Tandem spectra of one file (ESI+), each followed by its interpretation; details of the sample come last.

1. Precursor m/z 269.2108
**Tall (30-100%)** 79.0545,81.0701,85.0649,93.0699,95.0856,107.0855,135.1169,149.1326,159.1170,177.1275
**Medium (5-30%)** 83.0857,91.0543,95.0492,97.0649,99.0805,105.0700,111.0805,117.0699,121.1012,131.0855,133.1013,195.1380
Tentative composition C16H29O3+. It comes off at 12.1 min.
Peak formulas, by exact mass: 79.0545 C6H7+; 81.0701 C6H9+; 83.0857 C6H11+; 85.0649 C5H9O+; 91.0543 C7H7+; 93.0699 C7H9+; 95.0492 C6H7O+; 95.0856 C7H11+; 97.0649 C6H9O+; 99.0805 C6H11O+; 105.0700 C8H9+; 107.0855 C8H11+; 111.0805 C7H11O+; 117.0699 C9H9+; 121.1012 C9H13+; 131.0855 C10H11+; 133.1013 C10H13+; 135.1169 C10H15+; 149.1326 C11H17+; 195.1380 C12H19O2+ (C4H10O lost)

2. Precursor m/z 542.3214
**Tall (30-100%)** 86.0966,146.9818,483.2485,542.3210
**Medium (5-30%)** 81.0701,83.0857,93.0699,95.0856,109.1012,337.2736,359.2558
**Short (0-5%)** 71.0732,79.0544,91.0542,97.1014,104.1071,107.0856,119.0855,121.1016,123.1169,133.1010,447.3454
Ion C26H50NNaO7P+, likely [M+Na]+ of C26H50NO7P; structure open. It comes off at 12.0 min.
Peak formulas, by exact mass: 79.0544 C6H7+; 81.0701 C6H9+; 83.0857 C6H11+; 86.0966 C5H12N+; 93.0699 C7H9+; 95.0856 C7H11+; 107.0856 C8H11+; 109.1012 C8H13+; 146.9818 C2H5NaO4P+; 337.2736 C21H37O3+; 359.2558 C21H36NaO3+; 483.2485 C23H41NaO7P+ (C3H9N lost); 542.3210 C26H50NNaO7P+ (precursor)

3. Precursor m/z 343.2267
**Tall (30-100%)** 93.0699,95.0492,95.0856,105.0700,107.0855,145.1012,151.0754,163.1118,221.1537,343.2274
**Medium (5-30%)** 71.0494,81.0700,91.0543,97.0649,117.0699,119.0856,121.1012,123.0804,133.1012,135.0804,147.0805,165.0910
The ion is C22H31O3+. It comes off at 11.9 min.
Peak formulas, by exact mass: 71.0494 C4H7O+; 81.0700 C6H9+; 91.0543 C7H7+; 93.0699 C7H9+; 95.0492 C6H7O+; 95.0856 C7H11+; 97.0649 C6H9O+; 105.0700 C8H9+; 107.0855 C8H11+; 117.0699 C9H9+; 119.0856 C9H11+; 121.1012 C9H13+; 123.0804 C8H11O+; 133.1012 C10H13+; 135.0804 C9H11O+; 145.1012 C11H13+; 147.0805 C10H11O+; 151.0754 C9H11O2+; 163.1118 C11H15O+; 165.0910 C10H13O2+; 221.1537 C14H21O2+; 343.2274 C22H31O3+ (precursor)

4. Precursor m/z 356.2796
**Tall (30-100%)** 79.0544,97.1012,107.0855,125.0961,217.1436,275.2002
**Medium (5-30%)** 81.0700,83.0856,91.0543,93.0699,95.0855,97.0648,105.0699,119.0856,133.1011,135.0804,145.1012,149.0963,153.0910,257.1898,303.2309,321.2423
The ion is C20H38NO4+. It comes off at 12.0 min.
Peak formulas, by exact mass: 79.0544 C6H7+; 81.0700 C6H9+; 83.0856 C6H11+; 91.0543 C7H7+; 93.0699 C7H9+; 95.0855 C7H11+; 97.0648 C6H9O+; 97.1012 C7H13+; 105.0699 C8H9+; 107.0855 C8H11+; 119.0856 C9H11+; 125.0961 C8H13O+; 133.1011 C10H13+; 135.0804 C9H11O+; 145.1012 C11H13+; 149.0963 C10H13O+; 153.0910 C9H13O2+; 217.1436 C11H21O4+; 257.1898 C18H25O+ (C2H13NO3 lost); 275.2002 C18H27O2+ (C2H11NO2 lost); 303.2309 C20H31O2+ (2 H2O + NH3 lost); 321.2423 C20H33O3+ (H2O + NH3 lost)

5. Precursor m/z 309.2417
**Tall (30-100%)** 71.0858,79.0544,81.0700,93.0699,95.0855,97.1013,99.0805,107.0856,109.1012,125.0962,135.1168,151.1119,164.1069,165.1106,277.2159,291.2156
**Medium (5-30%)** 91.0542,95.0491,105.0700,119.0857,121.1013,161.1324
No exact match. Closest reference: FA 18:3;O ([M+H]+ 295.2268), shifted by +14.0157 (+CH2). Ion C19H33O3+, neutral C19H32O3. Treat the relationship as a lead only. It comes off at 12.1 min.
Peak formulas, by exact mass: 71.0858 C5H11+; 79.0544 C6H7+; 81.0700 C6H9+; 91.0542 C7H7+; 93.0699 C7H9+; 95.0491 C6H7O+; 95.0855 C7H11+; 97.1013 C7H13+; 99.0805 C6H11O+; 105.0700 C8H9+; 107.0856 C8H11+; 109.1012 C8H13+; 119.0857 C9H11+; 121.1013 C9H13+; 125.0962 C8H13O+; 135.1168 C10H15+; 151.1119 C10H15O+; 161.1324 C12H17+; 277.2159 C18H29O2+ (CH4O lost)

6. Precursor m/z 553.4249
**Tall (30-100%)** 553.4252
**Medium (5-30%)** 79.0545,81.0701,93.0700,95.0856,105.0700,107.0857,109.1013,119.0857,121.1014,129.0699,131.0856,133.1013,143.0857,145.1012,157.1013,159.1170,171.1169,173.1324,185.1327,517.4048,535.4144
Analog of Panaxatriol (CC1(C)CCCC(C)(C2CCC3(C)C2C(O)CC2C4(C)CCC(O)C(C)(C)C4C(O)CC23C)O1); mass difference +76.0313, +C6H4. Formula C36H56O4, [M+H]+. The formula is firmer than the structure. It comes off at 11.8 min.
Peak formulas, by exact mass: 79.0545 C6H7+; 81.0701 C6H9+; 93.0700 C7H9+; 95.0856 C7H11+; 105.0700 C8H9+; 107.0857 C8H11+; 109.1013 C8H13+; 119.0857 C9H11+; 121.1014 C9H13+; 131.0856 C10H11+; 133.1013 C10H13+; 143.0857 C11H11+; 145.1012 C11H13+; 157.1013 C12H13+; 159.1170 C12H15+; 171.1169 C13H15+; 173.1324 C13H17+; 185.1327 C14H17+; 553.4252 C36H57O4+ (precursor)

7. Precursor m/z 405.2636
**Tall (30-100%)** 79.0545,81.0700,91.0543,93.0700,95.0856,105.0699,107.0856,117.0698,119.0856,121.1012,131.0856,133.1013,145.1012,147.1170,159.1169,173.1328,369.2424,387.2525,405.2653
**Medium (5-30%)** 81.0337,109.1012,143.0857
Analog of Bufalin (CC12CCC(O)CC1CCC1C2CCC2(C)C(c3ccc(=O)oc3)CCC12O); mass difference +18.0106, +H2O. Ion formula C24H37O5+. Most simply water added: a hydrated form, or a less dehydrated ion of the same compound, position undetermined. The formula is firmer than the structure. It comes off at 12.0 min.
Peak formulas, by exact mass: 79.0545 C6H7+; 81.0700 C6H9+; 91.0543 C7H7+; 93.0700 C7H9+; 95.0856 C7H11+; 105.0699 C8H9+; 107.0856 C8H11+; 109.1012 C8H13+; 117.0698 C9H9+; 119.0856 C9H11+; 121.1012 C9H13+; 131.0856 C10H11+; 133.1013 C10H13+; 143.0857 C11H11+; 145.1012 C11H13+; 147.1170 C11H15+; 159.1169 C12H15+; 173.1328 C13H17+; 369.2424 C24H33O3+ (2 H2O lost); 387.2525 C24H35O4+ (H2O lost); 405.2653 C24H37O5+ (precursor)

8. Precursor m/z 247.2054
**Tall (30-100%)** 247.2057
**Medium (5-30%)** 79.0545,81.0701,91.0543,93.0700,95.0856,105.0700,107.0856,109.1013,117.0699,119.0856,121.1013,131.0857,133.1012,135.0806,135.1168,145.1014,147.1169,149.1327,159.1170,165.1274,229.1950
The ion is C17H27O+. It comes off at 11.8 min.
Peak formulas, by exact mass: 79.0545 C6H7+; 81.0701 C6H9+; 91.0543 C7H7+; 93.0700 C7H9+; 95.0856 C7H11+; 105.0700 C8H9+; 107.0856 C8H11+; 109.1013 C8H13+; 117.0699 C9H9+; 119.0856 C9H11+; 121.1013 C9H13+; 131.0857 C10H11+; 133.1012 C10H13+; 135.0806 C9H11O+; 135.1168 C10H15+; 145.1014 C11H13+; 147.1169 C11H15+; 149.1327 C11H17+ (C6H10O lost); 159.1170 C12H15+ (C5H12O lost); 165.1274 C11H17O+ (C6H10 lost); 229.1950 C17H25+ (H2O lost); 247.2057 C17H27O+ (precursor)

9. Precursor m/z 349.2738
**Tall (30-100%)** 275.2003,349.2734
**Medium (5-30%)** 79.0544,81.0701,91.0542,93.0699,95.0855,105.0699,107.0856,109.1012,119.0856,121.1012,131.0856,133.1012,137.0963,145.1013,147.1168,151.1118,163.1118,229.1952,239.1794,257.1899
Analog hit: FA 18:2;O3 | [M+H-2H2O]+ | delta +56.0626 | +C4H8. That gives C22H37O3+. Probably C4H8 more (longer chain); the site is not known. The formula is firmer than the structure. It comes off at 12.1 min.
Peak formulas, by exact mass: 79.0544 C6H7+; 81.0701 C6H9+; 91.0542 C7H7+; 93.0699 C7H9+; 95.0855 C7H11+; 105.0699 C8H9+; 107.0856 C8H11+; 109.1012 C8H13+; 119.0856 C9H11+; 121.1012 C9H13+; 131.0856 C10H11+; 133.1012 C10H13+; 137.0963 C9H13O+; 145.1013 C11H13+; 147.1168 C11H15+; 151.1118 C10H15O+; 163.1118 C11H15O+; 229.1952 C17H25+; 275.2003 C18H27O2+ (C4H10O lost); 349.2734 C22H37O3+ (precursor)

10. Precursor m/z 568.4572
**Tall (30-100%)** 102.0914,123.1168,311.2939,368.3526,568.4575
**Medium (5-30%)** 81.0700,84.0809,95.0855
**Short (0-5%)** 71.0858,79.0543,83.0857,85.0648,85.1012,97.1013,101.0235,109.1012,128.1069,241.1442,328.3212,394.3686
The ion is C33H62NO6+. Class: Fatty Acyls. It comes off at 11.9 min.
Peak formulas, by exact mass: 81.0700 C6H9+; 84.0809 C5H10N+; 95.0855 C7H11+; 102.0914 C5H12NO+; 123.1168 C9H15+; 311.2939 C20H39O2+; 368.3526 C23H46NO2+; 568.4575 C33H62NO6+ (precursor)

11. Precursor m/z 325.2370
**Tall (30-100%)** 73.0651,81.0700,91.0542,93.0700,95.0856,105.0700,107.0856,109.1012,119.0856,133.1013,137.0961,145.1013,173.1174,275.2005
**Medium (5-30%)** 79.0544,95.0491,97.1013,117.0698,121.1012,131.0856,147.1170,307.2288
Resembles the [M+H-H2O]+ spectrum of FA 18:2;O3 (m/z 311.2217); the precursor differs by +CH2. Ion formula C19H33O4+. Suggests one more CH2 (methylated form or homolog). The link is tentative. It comes off at 12.1 min.
Peak formulas, by exact mass: 79.0544 C6H7+; 81.0700 C6H9+; 91.0542 C7H7+; 93.0700 C7H9+; 95.0491 C6H7O+; 95.0856 C7H11+; 97.1013 C7H13+; 105.0700 C8H9+; 107.0856 C8H11+; 109.1012 C8H13+; 117.0698 C9H9+; 119.0856 C9H11+; 121.1012 C9H13+; 131.0856 C10H11+; 133.1013 C10H13+; 137.0961 C9H13O+; 145.1013 C11H13+; 147.1170 C11H15+; 275.2005 C18H27O2+ (CH6O2 lost)

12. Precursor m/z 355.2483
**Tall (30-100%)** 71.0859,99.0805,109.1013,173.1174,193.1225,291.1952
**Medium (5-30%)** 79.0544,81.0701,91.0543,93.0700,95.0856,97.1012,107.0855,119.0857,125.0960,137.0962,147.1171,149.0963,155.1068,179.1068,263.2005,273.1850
Ion C20H35O5+, likely [M+H]+ of C20H34O5; structure open. It comes off at 12.1 min.
Peak formulas, by exact mass: 71.0859 C5H11+; 79.0544 C6H7+; 81.0701 C6H9+; 91.0543 C7H7+; 93.0700 C7H9+; 95.0856 C7H11+; 97.1012 C7H13+; 99.0805 C6H11O+; 107.0855 C8H11+; 109.1013 C8H13+; 119.0857 C9H11+; 125.0960 C8H13O+; 137.0962 C9H13O+; 147.1171 C11H15+; 149.0963 C10H13O+; 155.1068 C9H15O2+; 173.1174 C9H17O3+; 179.1068 C11H15O2+; 193.1225 C12H17O2+; 263.2005 C17H27O2+ (C3H8O3 lost); 273.1850 C18H25O2+ (C2H10O3 lost); 291.1952 C18H27O3+ (C2H8O2 lost)

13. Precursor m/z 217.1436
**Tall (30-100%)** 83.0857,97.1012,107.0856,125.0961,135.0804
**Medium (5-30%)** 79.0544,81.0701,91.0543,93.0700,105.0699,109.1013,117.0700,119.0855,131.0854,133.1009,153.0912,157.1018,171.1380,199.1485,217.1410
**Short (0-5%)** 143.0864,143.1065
The ion is C11H21O4+. It comes off at 12.1 min.
Peak formulas, by exact mass: 79.0544 C6H7+; 81.0701 C6H9+; 83.0857 C6H11+; 91.0543 C7H7+; 93.0700 C7H9+; 97.1012 C7H13+; 105.0699 C8H9+; 107.0856 C8H11+; 109.1013 C8H13+; 117.0700 C9H9+; 119.0855 C9H11+ (C2H10O4 lost); 125.0961 C8H13O+ (C3H8O3 lost); 131.0854 C10H11+ (CH10O4 lost); 133.1009 C10H13+ (CH8O4 lost); 135.0804 C9H11O+ (C2H10O3 lost); 153.0912 C9H13O2+ (C2H8O2 lost); 171.1380 C10H19O2+ (CH2O2 lost); 217.1410 C11H21O4+ (precursor)

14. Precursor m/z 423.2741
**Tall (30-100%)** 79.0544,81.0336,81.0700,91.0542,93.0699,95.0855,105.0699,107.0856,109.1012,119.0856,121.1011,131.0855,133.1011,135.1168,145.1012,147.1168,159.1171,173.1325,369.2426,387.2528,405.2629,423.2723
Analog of Dihydrotestosterone (CC12CCC3C(CCC4CC(=O)CCC43C)C1CCC2O); mass difference +132.0423, +C5H8O4. That gives C24H38O6 ([M+H]+). The link is tentative. It comes off at 11.9 min.
Peak formulas, by exact mass: 79.0544 C6H7+; 81.0700 C6H9+; 91.0542 C7H7+; 93.0699 C7H9+; 95.0855 C7H11+; 105.0699 C8H9+; 107.0856 C8H11+; 109.1012 C8H13+; 119.0856 C9H11+; 121.1011 C9H13+; 131.0855 C10H11+; 133.1011 C10H13+; 135.1168 C10H15+; 145.1012 C11H13+; 147.1168 C11H15+; 159.1171 C12H15+; 173.1325 C13H17+; 387.2528 C24H35O4+ (2 H2O lost); 405.2629 C24H37O5+ (H2O lost); 423.2723 C24H39O6+ (precursor)

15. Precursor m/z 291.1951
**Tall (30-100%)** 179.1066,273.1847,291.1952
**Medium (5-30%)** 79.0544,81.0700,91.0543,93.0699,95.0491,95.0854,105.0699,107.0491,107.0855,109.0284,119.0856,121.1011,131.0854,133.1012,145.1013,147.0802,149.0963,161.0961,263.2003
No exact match. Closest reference: FA 18:4+1O, CCC=CCC1C(=O)C=CC1CCCCCCCC(=O)O ([M+H-H2O]+ 275.2006), shifted by +15.9949 (+O). That gives C18H27O3+. The formula is firmer than the structure. It comes off at 11.9 min.
Peak formulas, by exact mass: 79.0544 C6H7+; 81.0700 C6H9+; 91.0543 C7H7+; 93.0699 C7H9+; 95.0491 C6H7O+; 95.0854 C7H11+; 105.0699 C8H9+; 107.0491 C7H7O+; 107.0855 C8H11+; 119.0856 C9H11+; 121.1011 C9H13+; 131.0854 C10H11+; 133.1012 C10H13+; 145.1013 C11H13+; 147.0802 C10H11O+; 149.0963 C10H13O+; 161.0961 C11H13O+; 179.1066 C11H15O2+; 263.2003 C17H27O2+ (CO lost); 273.1847 C18H25O2+ (H2O lost); 291.1952 C18H27O3+ (precursor)

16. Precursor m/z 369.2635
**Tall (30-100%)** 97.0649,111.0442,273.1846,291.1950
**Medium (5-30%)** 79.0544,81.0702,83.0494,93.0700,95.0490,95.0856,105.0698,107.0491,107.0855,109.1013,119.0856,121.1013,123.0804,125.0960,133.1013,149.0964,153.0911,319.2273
The ion is C21H37O5+. It comes off at 12.1 min.
Peak formulas, by exact mass: 79.0544 C6H7+; 81.0702 C6H9+; 83.0494 C5H7O+; 93.0700 C7H9+; 95.0490 C6H7O+; 95.0856 C7H11+; 97.0649 C6H9O+; 105.0698 C8H9+; 107.0491 C7H7O+; 107.0855 C8H11+; 109.1013 C8H13+; 111.0442 C6H7O2+; 119.0856 C9H11+; 121.1013 C9H13+; 123.0804 C8H11O+; 125.0960 C8H13O+; 133.1013 C10H13+; 149.0964 C10H13O+; 153.0911 C9H13O2+; 273.1846 C18H25O2+ (C3H12O3 lost); 291.1950 C18H27O3+ (C3H10O2 lost); 319.2273 C20H31O3+ (CH6O2 lost)

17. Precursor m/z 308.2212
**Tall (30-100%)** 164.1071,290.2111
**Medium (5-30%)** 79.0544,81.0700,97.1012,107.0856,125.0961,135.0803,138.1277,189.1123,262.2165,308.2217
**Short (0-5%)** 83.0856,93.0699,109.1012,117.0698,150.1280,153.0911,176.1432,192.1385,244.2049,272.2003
Ion C18H30NO3+, likely [M+H]+ of C18H29NO3; structure open. It comes off at 12.0 min.
Ranked candidates for C18H29NO3 [M+H]+: CCCCCc1ccc(C(=O)CCCCCCCC(=O)O)[nH]1 (in silico) 0.19; something else 0.81
Peak formulas, by exact mass: 79.0544 C6H7+; 81.0700 C6H9+; 93.0699 C7H9+; 97.1012 C7H13+; 107.0856 C8H11+; 125.0961 C8H13O+; 135.0803 C9H11O+; 138.1277 C9H16N+; 153.0911 C9H13O2+; 164.1071 C10H14NO+; 262.2165 C17H28NO+ (CH2O2 lost); 290.2111 C18H28NO2+ (H2O lost); 308.2217 C18H30NO3+ (precursor)

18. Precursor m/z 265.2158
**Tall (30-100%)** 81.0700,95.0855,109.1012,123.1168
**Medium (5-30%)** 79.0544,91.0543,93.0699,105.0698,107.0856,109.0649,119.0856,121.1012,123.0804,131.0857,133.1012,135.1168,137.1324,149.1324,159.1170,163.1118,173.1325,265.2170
The ion is C17H29O2+. Class: Fatty Acyls. It comes off at 11.9 min.
Peak formulas, by exact mass: 79.0544 C6H7+; 81.0700 C6H9+; 91.0543 C7H7+; 93.0699 C7H9+; 95.0855 C7H11+; 105.0698 C8H9+; 107.0856 C8H11+; 109.0649 C7H9O+; 109.1012 C8H13+; 119.0856 C9H11+; 121.1012 C9H13+; 123.0804 C8H11O+; 123.1168 C9H15+; 131.0857 C10H11+; 133.1012 C10H13+; 135.1168 C10H15+; 137.1324 C10H17+; 149.1324 C11H17+; 163.1118 C11H15O+; 265.2170 C17H29O2+ (precursor)

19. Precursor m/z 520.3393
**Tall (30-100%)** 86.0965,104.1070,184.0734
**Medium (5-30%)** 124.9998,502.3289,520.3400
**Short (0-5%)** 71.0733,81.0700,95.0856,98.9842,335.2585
LPC 18:2, C26H50NO7P, [M+H]+; lysophosphatidylcholine by its class-specific fragments. It comes off at 12.1 min.
Peak formulas, by exact mass: 86.0965 C5H12N+; 104.1070 C5H14NO+; 124.9998 C2H6O4P+; 184.0734 C5H15NO4P+; 502.3289 C26H49NO6P+ (H2O lost); 520.3400 C26H51NO7P+ (precursor)

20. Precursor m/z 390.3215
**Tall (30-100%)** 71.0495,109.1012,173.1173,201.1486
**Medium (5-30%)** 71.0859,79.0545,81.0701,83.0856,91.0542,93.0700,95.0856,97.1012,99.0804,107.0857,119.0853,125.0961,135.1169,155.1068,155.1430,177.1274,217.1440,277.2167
Ion C21H44NO5+, likely [M+NH4]+ of C21H40O5; structure open. It comes off at 12.0 min.
Peak formulas, by exact mass: 71.0495 C4H7O+; 71.0859 C5H11+; 79.0545 C6H7+; 81.0701 C6H9+; 83.0856 C6H11+; 91.0542 C7H7+; 93.0700 C7H9+; 95.0856 C7H11+; 97.1012 C7H13+; 99.0804 C6H11O+; 107.0857 C8H11+; 109.1012 C8H13+; 119.0853 C9H11+; 125.0961 C8H13O+; 135.1169 C10H15+; 155.1068 C9H15O2+; 155.1430 C10H19O+; 173.1173 C9H17O3+; 177.1274 C12H17O+; 201.1486 C11H21O3+; 217.1440 C11H21O4+; 277.2167 C18H29O2+

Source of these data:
Source: Solanum lycopersicum
Mass spectrometer: Q Exactive
Preparation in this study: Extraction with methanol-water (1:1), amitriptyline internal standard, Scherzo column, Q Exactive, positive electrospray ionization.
Time: 24h
Material: Seedling
Extract: methanol-water (1:1)
Method: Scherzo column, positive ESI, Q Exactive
Dataset: Tomato Endophyte Positive Mode
